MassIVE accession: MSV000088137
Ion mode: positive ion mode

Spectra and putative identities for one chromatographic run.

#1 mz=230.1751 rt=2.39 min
+++, 25-100% at m/z 172.133 [C9H18NO2+ loss of C3H6O],154.123 [C9H16NO+ loss of C3H8O2].
++, 5-25% at m/z 173.137,109.101 [C8H13+ loss of C4H11NO3].
+, 0-5% at m/z 230.175 [precursor],195.102,179.107,177.091,155.126,137.096,133.102,119.086,56.050.
ID: Likely formula C12H23NO3 ([M+H]+, ion C12H24NO3+).

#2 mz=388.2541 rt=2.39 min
+++, 25-100% at m/z 133.086 [C6H13O3+ from *CCOCCOCCO],89.060 [C4H9O2+ from *CCOCCO].
++, 5-25% at m/z 371.228 [C16H35O9+ loss of NH3],177.112 [C8H17O4+ from *CCOCCOCCOCCO].
+, 0-5% at m/z 134.089,95.086,90.063,87.044 [C4H7O2+].
ID: [M+NH4]+ of C16H34O9: Octaethylene glycol, OCCOCCOCCOCCOCCOCCOCCOCCO. Class: Organooxygen compounds.
Chance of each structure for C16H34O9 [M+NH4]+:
  Octaethylene glycol, OCCOCCOCCOCCOCCOCCOCCOCCO, p=0.90
  other, p=0.10

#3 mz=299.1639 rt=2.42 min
+++, 25-100% at m/z 239.143 [C17H19O+ loss of C2H4O2],221.132 [C17H17+ loss of C2H6O3],197.133 [C15H17+ loss of C4H6O3],195.117 [C15H15+ loss of C4H8O3],155.086 [C12H11+ loss of C7H12O3].
++, 5-25% at m/z 299.164 [precursor],281.153 [C19H21O2+ loss of H2O],263.143 [C19H19O+ loss of 2 H2O],235.148 [C18H19+ loss of CH2O2 + H2O],211.148 [C16H19+ loss of C3H4O3],198.136,169.101 [C13H13+ loss of C6H10O3],157.101 [C12H13+ loss of C7H10O3],143.086 [C11H11+ loss of C8H12O3].
ID: Ion formula C19H23O3+; adduct and structure open.

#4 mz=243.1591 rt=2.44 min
+++, 25-100% at m/z 227.085,207.138 [C13H19O2+ loss of 2 H2O],167.107 [C10H15O2+ loss of C3H8O2],153.091 [C9H13O2+ loss of C4H10O2],149.096 [C10H13O+ loss of C3H10O3],143.107 [C8H15O2+ loss of C5H8O2],125.096 [C8H13O+ loss of C5H10O3],123.081 [C8H11O+ loss of C5H12O3],109.065 [C7H9O+ loss of C6H14O3],107.086 [C8H11+ loss of C5H12O4],101.060 [C5H9O2+ loss of C8H14O2],99.044 [C5H7O2+ loss of C8H16O2],95.049 [C6H7O+ loss of C7H16O3].
++, 5-25% at m/z 119.086 [C9H11+ loss of C4H12O4].
ID: C13H23O4+ fits the precursor and fragments; [M+H]+ of C13H22O4. Structure not assigned.

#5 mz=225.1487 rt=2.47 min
+++, 25-100% at m/z 207.138 [C13H19O2+ loss of H2O],167.107 [C10H15O2+ loss of C3H6O],149.096 [C10H13O+ loss of C3H8O2],143.107 [C8H15O2+ loss of C5H6O],139.076 [C8H11O2+ loss of C5H10O],123.081 [C8H11O+ loss of C5H10O2],121.101 [C9H13+ loss of C4H8O3],119.086 [C9H11+ loss of C4H10O3],109.065 [C7H9O+ loss of C6H12O2],107.086 [C8H11+ loss of C5H10O3],99.044 [C5H7O2+ loss of C8H14O],93.070 [C7H9+ loss of C6H12O3],90.977,71.049 [C4H7O+ loss of C9H14O2].
ID: Ion formula C13H21O3+; adduct and structure open.

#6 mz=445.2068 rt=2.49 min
+++, 25-100% at m/z 265.143 [C15H21O4+ loss of C6H12O6].
++, 5-25% at m/z 266.147,247.133 [C15H19O3+ loss of C6H14O7],229.122 [C15H17O2+],217.122 [C14H17O2+],199.112 [C14H15O+],193.086 [C11H13O3+],187.112 [C13H15O+],175.076 [C11H11O2+],159.117 [C12H15+],159.081 [C11H11O+],147.081 [C10H11O+],145.101 [C11H13+],111.044 [C6H7O2+].
ID: Level 2: C21H32O10 | [M+H]+ | CC(C=CC1(O)C2(C)COC1(C)CC(OC1OC(CO)C(O)C(O)C1O)C2)=CC(=O)O Isomers are not excluded. Class: Prenol lipids.

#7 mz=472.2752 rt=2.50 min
+++, 25-100% at m/z 133.086 [C6H13O3+],99.044 [C5H7O2+],89.060 [C4H9O2+],87.044 [C4H7O2+].
++, 5-25% at m/z 456.252,455.249 [C20H39O11+ loss of NH3],305.159,155.070 [C8H11O3+],151.097 [C6H15O4+],131.071 [C6H11O3+],125.060 [C7H9O2+],111.044 [C6H7O2+],83.049 [C5H7O+],69.034 [C4H5O+].
ID: Likely formula C20H38O11 ([M+NH4]+, ion C20H42NO11+).
Chance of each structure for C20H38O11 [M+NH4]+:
  OCCOCCOCCOCCOC1COC2C(OCCOCCOCCO)COC12 (in silico), p=0.12
  OCCOCCOCCOCCOC=COC=COCCOCCOCCOCCO (in silico), p=0.03
  other, p=0.85

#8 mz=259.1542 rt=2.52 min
+++, 25-100% at m/z 243.123 [C12H19O5+ loss of CH4],240.196,225.112 [C12H17O4+ loss of CH6O],223.133 [C13H19O3+ loss of 2 H2O],207.102 [C12H15O3+ loss of CH8O2],205.123 [C13H17O2+ loss of 3 H2O],189.092 [C12H13O2+ loss of CH10O3],179.107 [C11H15O2+ loss of C2H8O3],177.127 [C12H17O+ loss of CH6O4],161.096 [C11H13O+ loss of C2H10O4],139.076 [C8H11O2+ loss of C5H12O3],111.081 [C7H11O+ loss of C6H12O4],99.044 [C5H7O2+ loss of C8H16O3],97.065 [C6H9O+ loss of C7H14O4].
ID: Formula only (level 4): C13H22O5, [M+H]+.

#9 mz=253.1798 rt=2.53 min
+++, 25-100% at m/z 235.169 [C15H23O2+ loss of H2O],223.169 [C14H23O2+ loss of CH2O],217.159 [C15H21O+ loss of 2 H2O],191.143 [C13H19O+ loss of C2H6O2],175.148 [C13H19+ loss of C2H6O3],133.101 [C10H13+ loss of C5H12O3],119.086 [C9H11+ loss of C6H14O3],109.101 [C8H13+ loss of C7H12O3],107.086 [C8H11+ loss of C7H14O3],95.086 [C7H11+ loss of C8H14O3],81.070 [C6H9+ loss of C9H16O3].
++, 5-25% at m/z 173.133 [C13H17+ loss of C2H8O3],135.117 [C10H15+ loss of C5H10O3],123.117 [C9H15+ loss of C6H10O3].
ID: Ion formula C15H25O3+; adduct and structure open.

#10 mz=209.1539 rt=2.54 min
+++, 25-100% at m/z 209.154 [precursor],153.091 [C9H13O2+ loss of C4H8],151.112 [C10H15O+ loss of C3H6O],149.060,133.101 [C10H13+ loss of C3H8O2],123.081 [C8H11O+ loss of C5H10O],119.086 [C9H11+ loss of C4H10O2],109.101 [C8H13+ loss of C5H8O2],109.065 [C7H9O+ loss of C6H12O],107.086 [C8H11+ loss of C5H10O2],99.080 [C6H11O+ loss of C7H10O],99.044 [C5H7O2+ loss of C8H14],93.070 [C7H9+ loss of C6H12O2],71.049 [C4H7O+ loss of C9H14O].
ID: Ion formula C13H21O2+; adduct and structure open.

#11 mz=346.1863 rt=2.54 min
+++, 25-100% at m/z 149.096 [C10H13O+ loss of C6H15NO6],107.049 [C7H7O+].
++, 5-25% at m/z 299.091,283.154 [C15H23O5+ loss of CH5NO2],265.143 [C15H21O4+ loss of CH7NO3],253.086,211.076,209.118 [C12H17O3+ loss of C4H11NO4],187.145,137.060 [C8H9O2+],108.053,99.044 [C5H7O2+],86.097,85.029 [C4H5O2+].
ID: Likely formula C16H24O7 ([M+NH4]+, ion C16H28NO7+).
Chance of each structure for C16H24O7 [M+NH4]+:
  Rhododendrin, CC(CCc1ccc(O)cc1)OC1OC(CO)C(O)C(O)C1O, p=0.42
  CC(O)CCc1ccc(OC2OC(CO)C(O)C(O)C2O)cc1, p=0.19
  CC(CCc1ccc(O)cc1)OC1C(O)C(O)OC(CO)C1O, p=0.03
  other, p=0.36

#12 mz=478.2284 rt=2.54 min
+++, 25-100% at m/z 149.096 [C10H13O+],149.060 [C9H9O2+],133.050 [C5H9O4+],115.039 [C5H7O3+],107.049 [C7H7O+],97.028 [C5H5O2+],87.044 [C4H7O2+],85.029 [C4H5O2+],69.034 [C4H5O+].
++, 5-25% at m/z 203.071 [C12H11O3+],191.107 [C12H15O2+],173.096 [C12H13O+],150.076 [C5H12NO4+],127.039 [C6H7O3+].
ID: Level 2: C21H32O11 | [M+NH4]+ | OC1C(OC(C)CCc2ccc(O)cc2)OC(COC2OCC(O)(CO)C2O)C(O)C1O No standard was run, so an isomer is possible. (Lipids and lipid-like molecules / Fatty Acyls)

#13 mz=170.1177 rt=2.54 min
+++, 25-100% at m/z 170.118 [precursor],153.091 [C9H13O2+ loss of NH3],125.096 [C8H13O+ loss of CH3NO],111.081 [C7H11O+ loss of C2H5NO],107.086 [C8H11+ loss of CH5NO2],100.112 [C6H14N+ loss of C3H2O2],93.070 [C7H9+ loss of C2H7NO2],83.086 [C6H11+ loss of C3H5NO2],55.055 [C4H7+ loss of C5H9NO2].
++, 5-25% at m/z 142.147,138.092 [C8H12NO+ loss of CH4O],109.065 [C7H9O+ loss of C2H7NO],89.071,81.070 [C6H9+ loss of C3H7NO2].
ID: Ion formula C9H16NO2+; adduct and structure open.

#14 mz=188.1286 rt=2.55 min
+++, 25-100% at m/z 170.118 [C9H16NO2+ loss of H2O],156.102 [C8H14NO2+ loss of CH4O],153.091 [C9H13O2+ loss of H2O + NH3],138.092 [C8H12NO+ loss of CH6O2],125.096 [C8H13O+ loss of CH5NO2],111.081 [C7H11O+ loss of C2H7NO2],110.097 [C7H12N+ loss of C2H6O3].
++, 5-25% at m/z 140.107 [C8H14NO+ loss of CH4O2],135.081 [C9H11O+ loss of 2 H2O + NH3],110.060 [C6H8NO+ loss of C3H10O2],107.086 [C8H11+ loss of CH7NO3],95.086 [C7H11+ loss of C2H7NO3],93.070 [C7H9+ loss of C2H9NO3],83.086 [C6H11+ loss of C3H7NO3].
ID: Likely formula C9H17NO3 ([M+H]+, ion C9H18NO3+).

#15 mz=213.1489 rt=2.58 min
+++, 25-100% at m/z 135.117 [C10H15+ loss of C2H6O3].
++, 5-25% at m/z 195.138 [C12H19O2+ loss of H2O],195.102,177.128 [C12H17O+ loss of 2 H2O],167.071,159.117 [C12H15+ loss of 3 H2O],136.120,133.101 [C10H13+ loss of C2H8O3],107.086 [C8H11+ loss of C4H10O3],107.049 [C7H7O+ loss of C5H14O2],95.086 [C7H11+ loss of C5H10O3],93.070 [C7H9+ loss of C5H12O3],88.076,83.086 [C6H11+ loss of C6H10O3].
ID: Ion formula C12H21O3+; adduct and structure open.

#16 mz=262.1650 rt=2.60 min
+++, 25-100% at m/z 227.128 [C12H19O4+ loss of H2O + NH3],209.154,191.107 [C12H15O2+ loss of H9NO3],181.123 [C11H17O2+ loss of CH7NO3],163.112 [C11H15O+ loss of CH9NO4],121.101 [C9H13+ loss of C3H11NO5].
++, 5-25% at m/z 228.131,209.117 [C12H17O3+ loss of 2 H2O + NH3],151.112 [C10H15O+ loss of C2H9NO4],127.112 [C8H15O+ loss of C4H9NO4],123.081 [C8H11O+ loss of C4H13NO4],122.105,119.086 [C9H11+ loss of C3H13NO5],109.101 [C8H13+ loss of C4H11NO5].
ID: Likely formula C12H20O5 ([M+NH4]+, ion C12H24NO5+).

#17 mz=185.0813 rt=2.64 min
+++, 25-100% at m/z 185.081 [precursor],153.055 [C8H9O3+ loss of CH4O],125.060 [C7H9O2+ loss of C2H4O2].
++, 5-25% at m/z 170.058,169.050 [C8H9O4+ loss of CH4],154.063 [C8H10O3+•],154.058,126.092,121.101,110.036.
+, 0-5% at m/z 139.039,126.063,109.065,84.960.
ID: Likely formula C9H12O4 ([M+H]+, ion C9H13O4+).
Chance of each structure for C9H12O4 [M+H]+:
  2,4,5-trimethoxyphenol, COc1cc(OC)c(OC)cc1O, p=0.20
  3,4,5-Trimethoxyphenol, COc1cc(O)cc(OC)c1OC, p=0.08
  other, p=0.72

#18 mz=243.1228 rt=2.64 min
+++, 25-100% at m/z 179.107 [C11H15O2+ loss of CH2O2 + H2O],165.091 [C10H13O2+ loss of C2H6O3],161.096 [C11H13O+ loss of CH6O4],119.086 [C9H11+ loss of C3H8O5].
++, 5-25% at m/z 225.112 [C12H17O4+ loss of H2O],207.102 [C12H15O3+ loss of 2 H2O],189.091 [C12H13O2+ loss of 3 H2O],180.110,149.096 [C10H13O+ loss of C2H6O4],147.081 [C10H11O+ loss of C2H8O4],137.096 [C9H13O+ loss of C3H6O4],133.101 [C10H13+ loss of C2H6O5],128.071,121.101 [C9H13+ loss of C3H6O5].
ID: Ion formula C12H19O5+; adduct and structure open.

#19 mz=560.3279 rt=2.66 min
+++, 25-100% at m/z 133.086 [C6H13O3+],99.044 [C5H7O2+],89.060 [C4H9O2+],87.044 [C4H7O2+].
++, 5-25% at m/z 177.112 [C8H17O4+],173.081 [C8H13O4+],155.070 [C8H11O3+],131.071 [C6H11O3+],125.060 [C7H9O2+],111.044 [C6H7O2+],83.049 [C5H7O+],69.034 [C4H5O+].
+, 0-5% at m/z 137.060 [C8H9O2+],73.029 [C3H5O2+].
ID: Likely formula C24H46O13 ([M+NH4]+, ion C24H50NO13+).

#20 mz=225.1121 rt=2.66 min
+++, 25-100% at m/z 179.107 [C11H15O2+ loss of CH2O2],165.091 [C10H13O2+ loss of C2H4O2],161.096 [C11H13O+ loss of CH2O2 + H2O],137.096 [C9H13O+ loss of C3H4O3],133.101 [C10H13+ loss of C2H4O4],123.081 [C8H11O+ loss of C4H6O3],119.086 [C9H11+ loss of C3H6O4].
++, 5-25% at m/z 225.110 [precursor],151.112 [C10H15O+ loss of C2H2O3],149.096 [C10H13O+ loss of C2H4O3],121.101 [C9H13+ loss of C3H4O4],107.086 [C8H11+ loss of C4H6O4],99.044 [C5H7O2+ loss of C7H10O2],91.054 [C7H7+ loss of C5H10O4].
ID: Ion formula C12H17O4+; adduct and structure open.

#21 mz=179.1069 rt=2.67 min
+++, 25-100% at m/z 133.101 [C10H13+ loss of CH2O2],119.086 [C9H11+ loss of C2H4O2].
++, 5-25% at m/z 179.107 [precursor],161.096 [C11H13O+ loss of H2O],137.096 [C9H13O+ loss of C2H2O],121.101 [C9H13+ loss of C2H2O2],120.089,117.070 [C9H9+ loss of C2H6O2],111.968,107.086 [C8H11+ loss of C3H4O2],105.070 [C8H9+ loss of C3H6O2],93.070 [C7H9+ loss of C4H6O2],91.054 [C7H7+ loss of C4H8O2],85.028 [C4H5O2+ loss of C7H10].
ID: Ion formula C11H15O2+; adduct and structure open.

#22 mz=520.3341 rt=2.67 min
+++, 25-100% at m/z 133.086 [C6H13O3+ from *CCOCCOCCO],89.060 [C4H9O2+ from *CCOCCO].
++, 5-25% at m/z 177.112 [C8H17O4+ from *CCOCCOCCOCCO],87.044 [C4H7O2+].
+, 0-5% at m/z 134.089,131.071 [C6H11O3+],90.063.
ID: [M+NH4]+ of undecaethylene glycol (C22H46O12); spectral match. OCCOCCOCCOCCOCCOCCOCCOCCOCCOCCOCCO. Class: Organic oxygen compounds / Organooxygen compounds.

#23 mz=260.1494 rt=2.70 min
+++, 25-100% at m/z 225.112 [C12H17O4+ loss of H2O + NH3],207.102 [C12H15O3+ loss of 2 H2O + NH3],179.107 [C11H15O2+ loss of CH7NO3],165.091 [C10H13O2+ loss of C2H9NO3],119.086 [C9H11+ loss of C3H11NO5].
++, 5-25% at m/z 243.123 [C12H19O5+ loss of NH3],226.116,189.091 [C12H13O2+ loss of H9NO3],180.110,166.095,161.096 [C11H13O+ loss of CH9NO4],137.096 [C9H13O+ loss of C3H9NO4],133.101 [C10H13+ loss of C2H9NO5],121.101 [C9H13+ loss of C3H9NO5].
ID: Ion formula C12H22NO5+; adduct and structure open.

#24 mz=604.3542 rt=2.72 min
+++, 25-100% at m/z 133.086 [C6H13O3+],99.044 [C5H7O2+],89.060 [C4H9O2+],87.044 [C4H7O2+].
++, 5-25% at m/z 177.112 [C8H17O4+],173.081 [C8H13O4+],155.070 [C8H11O3+],131.071 [C6H11O3+],125.060 [C7H9O2+],111.044 [C6H7O2+],90.063,83.049 [C5H7O+],73.029 [C3H5O2+],69.034 [C4H5O+].
ID: Likely formula C26H50O14 ([M+NH4]+, ion C26H54NO14+).

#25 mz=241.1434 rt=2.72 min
+++, 25-100% at m/z 125.096 [C8H13O+ loss of C5H8O3],107.086 [C8H11+ loss of C5H10O4],99.044 [C5H7O2+ loss of C8H14O2],59.050 [C3H7O+ loss of C10H14O3].
++, 5-25% at m/z 179.107 [C11H15O2+ loss of C2H6O2],165.091 [C10H13O2+ loss of C3H8O2],161.096 [C11H13O+ loss of C2H8O3],143.107 [C8H15O2+ loss of C5H6O2],123.081 [C8H11O+ loss of C5H10O3],119.086 [C9H11+ loss of C4H10O4],100.047,71.049 [C4H7O+ loss of C9H14O3].
+, 0-5% at m/z 207.102 [C12H15O3+ loss of CH6O],137.096 [C9H13O+ loss of C4H8O3].
ID: Ion formula C13H21O4+; adduct and structure open.

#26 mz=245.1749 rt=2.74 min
+++, 25-100% at m/z 211.133 [C12H19O3+ loss of CH6O],193.123 [C12H17O2+ loss of CH8O2],125.060 [C7H9O2+ loss of C6H16O2],124.087,123.081 [C8H11O+ loss of C5H14O3],95.086 [C7H11+ loss of C6H14O4].
++, 5-25% at m/z 209.154 [C13H21O2+ loss of 2 H2O],169.086,151.112 [C10H15O+ loss of C3H10O3],133.101 [C10H13+ loss of C3H12O4],121.101 [C9H13+ loss of C4H12O4],109.101 [C8H13+ loss of C5H12O4],71.049 [C4H7O+ loss of C9H18O3],59.050 [C3H7O+ loss of C10H18O3].
ID: Likely formula C13H24O4 ([M+H]+, ion C13H25O4+).

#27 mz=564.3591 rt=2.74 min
+++, 25-100% at m/z 133.086 [C6H13O3+ from *CCOCCOCCO],89.060 [C4H9O2+ from *CCOCCO].
++, 5-25% at m/z 177.112 [C8H17O4+ from *CCOCCOCCOCCO],87.044 [C4H7O2+].
+, 0-5% at m/z 134.089,131.071 [C6H11O3+],90.063.
ID: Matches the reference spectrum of dodecaethylene glycol. Formula C24H50O13, ion [M+NH4]+, structure OCCOCCOCCOCCOCCOCCOCCOCCOCCOCCOCCOCCO. Belongs to Organic oxygen compounds / Organooxygen compounds.

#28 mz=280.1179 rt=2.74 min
+++, 25-100% at m/z 262.107 [C14H16NO4+ loss of H2O],206.081 [C11H12NO3+ loss of C3H6O2],178.086 [C10H12NO2+ loss of C4H6O3].
++, 5-25% at m/z 263.111,235.107,234.113 [C13H16NO3+ loss of CH2O2],207.085,160.076 [C10H10NO+ loss of C4H8O4],122.060 [C7H8NO+ loss of C7H10O4],57.034 [C3H5O+].
+, 0-5% at m/z 245.138,224.092,189.055 [C11H9O3+ loss of C3H9NO2],146.060 [C9H8NO+ loss of C5H10O4].
ID: Likely formula C14H17NO5 ([M+H]+, ion C14H18NO5+).

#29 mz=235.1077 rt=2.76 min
+++, 25-100% at m/z 235.108 [precursor],217.097 [C12H13N2O2+ loss of H2O],191.082 [C10H11N2O2+ loss of C2H4O].
++, 5-25% at m/z 218.101,192.085,189.103 [C11H13N2O+ loss of CH2O2],147.092 [C9H11N2+ loss of C3H4O3],113.060 [C6H9O2+ loss of C6H6N2O].
+, 0-5% at m/z 218.154,211.941,193.931,161.107 [C10H13N2+ loss of C2H2O3],107.086 [C8H11+ loss of C4H4N2O3],99.044 [C5H7O2+ loss of C7H8N2O].
ID: Ion formula C12H15N2O3+; adduct and structure open.

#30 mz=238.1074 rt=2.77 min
+++, 25-100% at m/z 164.071 [C9H10NO2+ loss of C3H6O2].
++, 5-25% at m/z 182.082 [C9H12NO3+ loss of C3H4O],165.074,122.060 [C7H8NO+ loss of C5H8O3].
+, 0-5% at m/z 238.107 [precursor],179.107,120.081,57.034.
ID: Ion formula C12H16NO4+; adduct and structure open.

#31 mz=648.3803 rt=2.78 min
+++, 25-100% at m/z 133.086 [C6H13O3+],99.044 [C5H7O2+],89.060 [C4H9O2+],87.044 [C4H7O2+].
++, 5-25% at m/z 177.112 [C8H17O4+],155.070 [C8H11O3+],137.060 [C8H9O2+],125.060 [C7H9O2+],111.044 [C6H7O2+],83.049 [C5H7O+],69.034 [C4H5O+].
+, 0-5% at m/z 95.049,90.063,73.029 [C3H5O2+].
ID: Likely formula C28H54O15 ([M+NH4]+, ion C28H58NO15+).
Chance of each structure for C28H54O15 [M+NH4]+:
  OCCOCCOCCOCCOCCOCCOC1COC2C(OCCOCCOCCOCCOCCO)COC12 (in silico), p=0.14
  other, p=0.86

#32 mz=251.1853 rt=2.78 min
+++, 25-100% at m/z 59.050 [C3H7O+ loss of C9H20O4].
++, 5-25% at m/z 117.091 [C6H13O2+ loss of C6H14O3],57.034 [C3H5O+ loss of C9H22O4].
+, 0-5% at m/z 251.185 [precursor],123.081,107.086,99.044,60.053.
ID: Likely formula C12H26O5 ([M+H]+, ion C12H27O5+). Class: Organooxygen compounds.
Chance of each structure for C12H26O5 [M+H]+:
  Tetrapropylene glycol, CC(O)COC(C)COC(C)COC(C)CO, p=0.48
  CC(O)COCC(C)OC(C)COCC(C)O, p=0.05
  1-[2-[2-(2-hydroxypropoxy)propoxy]propoxy]propan-2-ol, CC(O)COCC(C)OCC(C)OCC(C)O, p=0.04
  CC(O)COC(C)COCC(C)OCC(C)O, p=0.04
  other, p=0.39

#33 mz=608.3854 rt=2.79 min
+++, 25-100% at m/z 133.086 [C6H13O3+],89.060 [C4H9O2+].
++, 5-25% at m/z 177.112 [C8H17O4+],87.044 [C4H7O2+].
+, 0-5% at m/z 175.097,134.089,131.071,90.063.
ID: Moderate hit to HO-PEG13-OH, O(CCOCCOCCO)CCOCCOCCOCCOCCOCCOCCOCCOCCOCCO; C26H54O14 as [M+NH4]+. The formula is firmer than the structure.
